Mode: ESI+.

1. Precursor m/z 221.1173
157.101 100 <C12H13+>
175.112 60 <C12H15O+>
143.085 57 <C11H11+>
133.101 50
161.096 37 <C11H13O+>
203.106 36 <C13H15O2+>
99.044 32 <C5H7O2+>
221.117 29 <C13H17O3+ precursor>
105.070 28 <C8H9+>
147.117 28 <C11H15+>
Identity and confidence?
C13H17O3+; most likely C13H16O3 as [M+H]+. No structure assigned. Elutes at 7.5 min.

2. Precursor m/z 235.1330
235.132 100 <C14H19O3+ precursor>
189.127 49 <C13H17O+>
175.111 39 <C12H15O+>
217.122 33 <C14H17O2+>
83.050 23
147.117 21 <C11H15+>
179.070 19 <C10H11O3+>
107.086 17 <C8H11+>
175.075 17 <C11H11O2+>
119.086 16 <C9H11+>
Identity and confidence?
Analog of Terrecyclic Acid (C=C1C(=O)CC2C3CCC(C(=O)O)C12CC3(C)C); mass difference -14.0157, -CH2. (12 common, 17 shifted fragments) That gives C14H18O3 ([M+H]+). The link is tentative. Elutes at 7.5 min.

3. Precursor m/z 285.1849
285.185 100 <C19H25O2+ precursor>
95.050 98 <C6H7O+>
183.117 37 <C14H15+>
189.127 34 <C13H17O+>
123.081 34
119.086 27 <C9H11+>
175.112 27 <C12H15O+>
133.101 27
149.096 26
171.117 25 <C13H15+>
Best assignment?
Ion formula C19H25O2+; adduct and structure open. Elutes at 7.5 min.

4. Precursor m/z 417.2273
95.050 100 <C6H7O+>
109.101 47 <C8H13+>
135.080 43
147.080 40 <C10H11O+>
83.050 39 <C5H7O+>
119.086 39 <C9H11+>
165.091 37 <C10H13O2+>
157.101 35 <C12H13+>
137.096 29 <C9H13O+>
105.070 29 <C8H9+>
Best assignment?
C24H33O6+; most likely C24H32O6 as [M+H]+. No structure assigned. Elutes at 7.5 min.

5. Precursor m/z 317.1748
179.107 100 <C11H15O2+>
139.075 69 <C8H11O2+>
123.044 67 <C7H7O2+>
317.174 62 <C19H25O4+ precursor>
151.075 53 <C9H11O2+>
95.050 52 <C6H7O+>
153.091 52 <C9H13O2+>
299.164 44 <C19H23O3+>
163.075 41 <C10H11O2+>
257.153 35 <C17H21O2+>
Best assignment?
C19H25O4+; most likely C19H24O4 as [M+H]+. No structure assigned. Elutes at 7.5 min.

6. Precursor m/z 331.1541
135.081 100
331.153 82 <C19H23O5+ precursor>
107.086 72 <C8H11+>
163.075 68 <C10H11O2+>
313.143 60 <C19H21O4+>
155.070 58 <C8H11O3+>
217.122 53 <C14H17O2+>
313.180 52
95.050 52 <C6H7O+>
109.065 51 <C7H9O+>
Annotation?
Ion formula C19H23O5+; adduct and structure open. Elutes at 7.6 min.

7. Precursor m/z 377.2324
377.233 100 <C22H33O5+ precursor>
167.107 85 <C10H15O2+>
109.102 73 <C8H13+>
359.223 58 <C22H31O4+>
121.101 53
135.081 45
291.196 45 <C18H27O3+>
109.065 43 <C7H9O+>
107.086 43 <C8H11+>
95.050 42 <C6H7O+>
Best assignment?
Ion formula C22H33O5+; adduct and structure open. Elutes at 7.6 min.

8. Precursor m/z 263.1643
263.164 100 <C16H23O3+ precursor>
179.107 55 <C11H15O2+>
119.086 50 <C9H11+>
245.153 44 <C16H21O2+>
161.096 31 <C11H13O+>
133.101 26
203.143 24 <C14H19O+>
83.050 23 <C5H7O+>
149.096 20
185.132 19
What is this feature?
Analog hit: Walleminone | C=C1CC(O)C(O)C(C)C(=O)CC2C1CC2(C)C | [M+H-H2O]+ | delta +27.9949 | +CO. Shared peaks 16, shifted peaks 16. Ion formula C16H23O3+. The link is tentative. Elutes at 7.6 min.

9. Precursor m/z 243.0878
243.088 100 <C12H11N4O2+ precursor>
172.087 17 <C10H10N3+>
216.077 15 <C11H10N3O2+>
200.082 5 <C11H10N3O+>
198.066 3 <C11H8N3O+>
190.097 1
218.092 1
174.103 1
145.076 1
What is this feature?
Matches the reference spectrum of lumichrome. Formula C12H10N4O2, ion [M+H]+, structure Cc1cc2nc3[nH]c(=O)[nH]c(=O)c3nc2cc1C. Elutes at 7.6 min.

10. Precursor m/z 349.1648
135.080 100
163.075 75 <C10H11O2+>
107.086 56 <C8H11+>
83.050 45 <C5H7O+>
123.081 45
217.122 42 <C14H17O2+>
95.050 40 <C6H7O+>
109.065 39 <C7H9O+>
97.065 37 <C6H9O+>
95.086 35 <C7H11+>
What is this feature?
C19H25O6+; most likely C19H24O6 as [M+H]+. No structure assigned. Elutes at 7.6 min.

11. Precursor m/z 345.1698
107.049 100 <C7H7O+>
79.055 33 <C6H7+>
345.169 27 <C20H25O5+ precursor>
237.112 18 <C13H17O4+>
107.086 15 <C8H11+>
109.065 14 <C7H9O+>
163.075 10 <C10H11O2+>
125.096 9 <C8H13O+>
81.070 9 <C6H9+>
327.158 8
Identity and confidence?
Ion formula C20H25O5+; adduct and structure open. Elutes at 7.6 min.

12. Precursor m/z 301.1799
301.179 100 <C19H25O3+ precursor>
149.096 96
153.091 88 <C9H13O2+>
121.101 38
111.081 35 <C7H11O+>
135.080 35
95.050 32 <C6H7O+>
93.070 30 <C7H9+>
107.086 29 <C8H11+>
121.065 29 <C8H9O+>
What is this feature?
Ion formula C19H25O3+; adduct and structure open. Elutes at 7.6 min.

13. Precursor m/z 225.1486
151.112 100 <C10H15O+>
137.096 83 <C9H13O+>
99.045 62 <C5H7O2+>
161.096 51 <C11H13O+>
193.122 46 <C12H17O2+>
75.045 45 <C3H7O2+>
225.148 43 <C13H21O3+ precursor>
123.117 43 <C9H15+>
109.065 39 <C7H9O+>
207.138 36 <C13H19O2+>
Which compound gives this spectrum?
C13H21O3+; most likely C13H20O3 as [M+H]+. No structure assigned. Elutes at 7.6 min.

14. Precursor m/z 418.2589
383.222 100 <C24H31O4+>
95.050 43 <C6H7O+>
113.060 30 <C6H9O2+>
327.159 23
153.091 21 <C9H13O2+>
365.211 19 <C24H29O3+>
187.112 19 <C13H15O+>
149.096 18
109.065 17 <C7H9O+>
135.080 14
Identity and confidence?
C24H36NO5+; most likely C24H32O5 as [M+NH4]+. No structure assigned. Elutes at 7.6 min.

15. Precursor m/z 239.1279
239.127 100 <C13H19O4+ precursor>
197.117 99 <C11H17O3+>
179.107 48 <C11H15O2+>
83.050 31 <C5H7O+>
109.101 22 <C8H13+>
181.086 20 <C10H13O3+>
221.117 20 <C13H17O3+>
193.122 18 <C12H17O2+>
153.091 17 <C9H13O2+>
163.112 17 <C11H15O+>
Best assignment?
C13H19O4+; most likely C13H18O4 as [M+H]+. No structure assigned. Elutes at 7.6 min.

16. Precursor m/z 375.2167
153.091 100 <C9H13O2+>
375.217 98 <C22H31O5+ precursor>
135.081 79
107.086 61 <C8H11+>
125.096 59 <C8H13O+>
149.096 56
121.101 56
222.125 55 <C13H18O3+•>
223.132 53
93.070 48 <C7H9+>
Identity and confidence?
Ion formula probably C22H31O5+. Another ion of the same compound would help confirm this. Elutes at 7.6 min.

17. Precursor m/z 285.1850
285.185 100 <C19H25O2+ precursor>
95.050 97 <C6H7O+>
183.117 40 <C14H15+>
189.128 31 <C13H17O+>
149.096 29
133.101 28
119.086 27 <C9H11+>
123.081 26
201.127 25 <C14H17O+>
175.112 24 <C12H15O+>
Identity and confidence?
Ion formula C19H25O2+; adduct and structure open. Elutes at 7.6 min.

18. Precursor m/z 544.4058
117.091 100 <C6H13O2+>
103.076 47 <C5H11O2+>
175.133 35 <C9H19O3+>
161.117 24 <C8H17O3+>
115.076 17 <C6H11O2+>
219.159 13 <C11H23O4+>
101.060 11 <C5H9O2+>
233.175 9 <C12H25O4+>
99.081 5 <C6H11O+>
527.379 5 <C26H55O10+>
What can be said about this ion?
C26H58NO10+; most likely C26H54O10 as [M+NH4]+. No structure assigned. Elutes at 7.7 min.
Possible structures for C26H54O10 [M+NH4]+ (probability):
  CC(O)COC(C)COC(C)COC(C)COC(C)COC(C)COC(C)COC(C)COCCO (in silico): 15%
  CCOCC(O)COC(C)COC(C)COC(C)COC(C)COC(C)COC(C)COC(C)CO: 5%
  CC(CO)OCC(C)OCC(C)OCC(C)OCC(C)OCC(C)OCC(C)OCC(C)OCCO (in silico): 5%
  other: 75%

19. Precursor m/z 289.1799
137.096 100 <C9H13O+>
135.080 80
153.091 56 <C9H13O2+>
289.179 49 <C18H25O3+ precursor>
95.086 42 <C7H11+>
121.065 42 <C8H9O+>
205.122 38 <C13H17O2+>
93.070 30 <C7H9+>
111.081 29 <C7H11O+>
231.138 22 <C15H19O2+>
What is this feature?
Ion formula C18H25O3+; adduct and structure open. Elutes at 7.7 min.

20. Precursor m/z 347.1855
121.065 100 <C8H9O+>
81.070 65 <C6H9+>
205.122 65 <C13H17O2+>
237.111 48 <C13H17O4+>
107.086 45 <C8H11+>
163.112 42 <C11H15O+>
93.070 40 <C7H9+>
347.184 35 <C20H27O5+ precursor>
151.075 32 <C9H11O2+>
297.148 31 <C19H21O3+>
Best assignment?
Ion formula C20H27O5+; adduct and structure open. Elutes at 7.7 min.

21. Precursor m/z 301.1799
153.091 100 <C9H13O2+>
149.096 97
301.179 89 <C19H25O3+ precursor>
111.081 37 <C7H11O+>
121.101 31
135.080 28
210.104 28 <C15H14O+•>
147.080 25 <C10H11O+>
93.070 25 <C7H9+>
95.050 24 <C6H7O+>
Identity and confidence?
Ion formula C19H25O3+; adduct and structure open. Elutes at 7.7 min.

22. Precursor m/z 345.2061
167.107 100 <C10H15O2+>
121.101 51
95.050 41 <C6H7O+>
107.049 38 <C7H7O+>
149.096 33
345.206 32 <C21H29O4+ precursor>
233.153 31 <C15H21O2+>
83.050 27 <C5H7O+>
93.070 23 <C7H9+>
327.195 20 <C21H27O3+>
Annotation?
Ion formula C21H29O4+; adduct and structure open. Elutes at 7.7 min.

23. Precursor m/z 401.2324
153.091 100 <C9H13O2+>
149.096 73
401.231 71 <C24H33O5+ precursor>
95.050 70 <C6H7O+>
191.107 56 <C12H15O2+>
111.081 52 <C7H11O+>
145.101 52
383.222 51 <C24H31O4+>
137.060 46 <C8H9O2+>
135.081 46
Identity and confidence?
C24H33O5+; most likely C24H32O5 as [M+H]+. No structure assigned. Elutes at 7.7 min.

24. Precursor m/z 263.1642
119.086 100 <C9H11+>
133.101 91
263.164 72 <C16H23O3+ precursor>
161.096 67 <C11H13O+>
137.096 51 <C9H13O+>
245.153 47 <C16H21O2+>
185.132 39 <C14H17+>
203.143 31 <C14H19O+>
149.096 29
217.158 24 <C15H21O+>
Identity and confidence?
Ion formula C16H23O3+; adduct and structure open. Elutes at 7.7 min.

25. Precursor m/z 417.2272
95.050 100 <C6H7O+>
133.101 79
119.086 73 <C9H11+>
153.091 63 <C9H13O2+>
107.086 63 <C8H11+>
121.065 63 <C8H9O+>
149.096 62
121.101 60
135.080 57
93.070 55 <C7H9+>
What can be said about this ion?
C24H33O6+; most likely C24H32O6 as [M+H]+. No structure assigned. Elutes at 7.7 min.

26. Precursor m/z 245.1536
245.153 100 <C16H21O2+ precursor>
185.132 49 <C14H17+>
161.096 34 <C11H13O+>
227.143 23 <C16H19O+>
201.127 19 <C14H17O+>
145.101 17
83.050 17 <C5H7O+>
133.101 14
203.143 14 <C14H19O+>
189.091 14 <C12H13O2+>
Annotation?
Ion formula C16H21O2+; adduct and structure open. Elutes at 7.7 min.

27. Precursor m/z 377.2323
153.091 100 <C9H13O2+>
163.112 85 <C11H15O+>
135.081 63
377.233 48 <C22H33O5+ precursor>
359.222 33 <C22H31O4+>
167.070 31 <C9H11O3+>
111.081 23 <C7H11O+>
223.132 22 <C13H19O3+>
113.060 21 <C6H9O2+>
119.086 19 <C9H11+>
What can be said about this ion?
Ion formula C22H33O5+; adduct and structure open. Elutes at 7.7 min.

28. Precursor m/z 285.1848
285.185 100 <C19H25O2+ precursor>
183.117 52 <C14H15+>
95.050 31 <C6H7O+>
171.117 30 <C13H15+>
197.132 27 <C15H17+>
201.127 21 <C14H17O+>
239.179 21 <C18H23+>
267.174 20 <C19H23O+>
149.096 19
173.132 18 <C13H17+>
Annotation?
Ion formula C19H25O2+; adduct and structure open. Elutes at 7.8 min.

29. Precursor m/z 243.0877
243.087 100 <C12H11N4O2+ precursor>
172.087 17 <C10H10N3+>
216.077 16 <C11H10N3O2+>
200.082 5 <C11H10N3O+>
198.066 3 <C11H8N3O+>
169.122 2
109.102 1
190.097 1
174.103 1
218.092 1
Which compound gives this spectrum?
Putatively lumichrome (C12H10N4O2, [M+H]+): Cc1cc2nc3[nH]c(=O)[nH]c(=O)c3nc2cc1C. Elutes at 7.8 min.

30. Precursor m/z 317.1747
147.080 100 <C10H11O+>
317.174 64 <C19H25O4+ precursor>
187.112 58 <C13H15O+>
165.091 50 <C10H13O2+>
299.164 49 <C19H23O3+>
281.154 38 <C19H21O2+>
163.075 35 <C10H11O2+>
135.080 32
121.065 31 <C8H9O+>
253.159 30 <C18H21O+>
Identity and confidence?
Ion formula C19H25O4+; adduct and structure open. Elutes at 7.8 min.

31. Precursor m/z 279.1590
221.117 100 <C13H17O3+>
279.159 51 <C16H23O4+ precursor>
149.096 28
123.081 26
119.086 22 <C9H11+>
113.060 18 <C6H9O2+>
261.148 17 <C16H21O3+>
115.076 16 <C6H11O2+>
175.112 16 <C12H15O+>
203.107 15 <C13H15O2+>
What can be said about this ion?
C16H23O4+; most likely C16H22O4 as [M+H]+. No structure assigned. Elutes at 7.8 min.

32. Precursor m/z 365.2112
365.210 100 <C24H29O3+ precursor>
211.112 46 <C15H15O+>
175.075 42 <C11H11O2+>
157.101 41 <C12H13+>
149.096 38
213.127 37 <C15H17O+>
95.050 35 <C6H7O+>
199.112 35 <C14H15O+>
109.065 34 <C7H9O+>
153.091 34 <C9H13O2+>
What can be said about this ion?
Ion formula C24H29O3+; adduct and structure open. Elutes at 7.8 min.

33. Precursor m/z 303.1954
303.195 100 <C19H27O3+ precursor>
149.096 56
285.185 56 <C19H25O2+>
153.091 55 <C9H13O2+>
123.117 45 <C9H15+>
245.153 34 <C16H21O2+>
183.117 33 <C14H15+>
121.101 31
257.190 29 <C18H25O+>
107.086 28 <C8H11+>
Which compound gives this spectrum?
Ion formula C19H27O3+; adduct and structure open. Elutes at 7.8 min.

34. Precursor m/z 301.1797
149.060 100 <C9H9O2+>
149.096 98
153.091 90 <C9H13O2+>
301.179 86 <C19H25O3+ precursor>
205.122 72 <C13H17O2+>
121.065 55 <C8H9O+>
95.050 46 <C6H7O+>
121.101 41
111.081 41 <C7H11O+>
135.080 39
Best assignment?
Ion formula C19H25O3+; adduct and structure open. Elutes at 7.8 min.

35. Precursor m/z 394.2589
345.206 100 <C21H29O4+>
327.195 49 <C21H27O3+>
167.107 43 <C10H15O2+>
121.101 17
173.132 14 <C13H17+>
309.184 11 <C21H25O2+>
271.169 10
83.050 9 <C5H7O+>
245.153 9 <C16H21O2+>
119.086 8 <C9H11+>
Identity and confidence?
C22H36NO5+; most likely C22H32O5 as [M+NH4]+. No structure assigned. Elutes at 7.8 min.

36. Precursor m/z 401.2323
149.060 100 <C9H9O2+>
205.122 75 <C13H17O2+>
123.117 55 <C9H15+>
149.096 50
153.091 44 <C9H13O2+>
95.050 29 <C6H7O+>
121.101 28
107.086 26 <C8H11+>
189.127 25 <C13H17O+>
93.070 22 <C7H9+>
Best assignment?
Ion formula C24H33O5+; adduct and structure open. Elutes at 7.8 min.

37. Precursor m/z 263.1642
263.164 100 <C16H23O3+ precursor>
119.086 87 <C9H11+>
133.101 76
161.096 60 <C11H13O+>
245.153 57 <C16H21O2+>
137.096 47 <C9H13O+>
185.132 41 <C14H17+>
203.143 36 <C14H19O+>
227.143 31 <C16H19O+>
149.096 27
Annotation?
Ion formula C16H23O3+; adduct and structure open. Elutes at 7.8 min.

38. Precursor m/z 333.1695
149.060 100 <C9H9O2+>
205.122 41 <C13H17O2+>
163.112 20 <C11H15O+>
333.168 16 <C19H25O5+ precursor>
111.044 14 <C6H7O2+>
167.070 13 <C9H11O3+>
245.153 11 <C16H21O2+>
135.080 8
151.075 8 <C9H11O2+>
111.081 8 <C7H11O+>
Best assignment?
Ion formula C19H25O5+; adduct and structure open. Elutes at 7.8 min.

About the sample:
Organism listed for the study: Bacillariophyta
Acquired on: Q Exactive
Preparation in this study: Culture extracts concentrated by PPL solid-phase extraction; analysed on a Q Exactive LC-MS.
This injection: extract: PPL solid-phase extraction
Study: Non-targeted metabolomics of diatom culture extracts
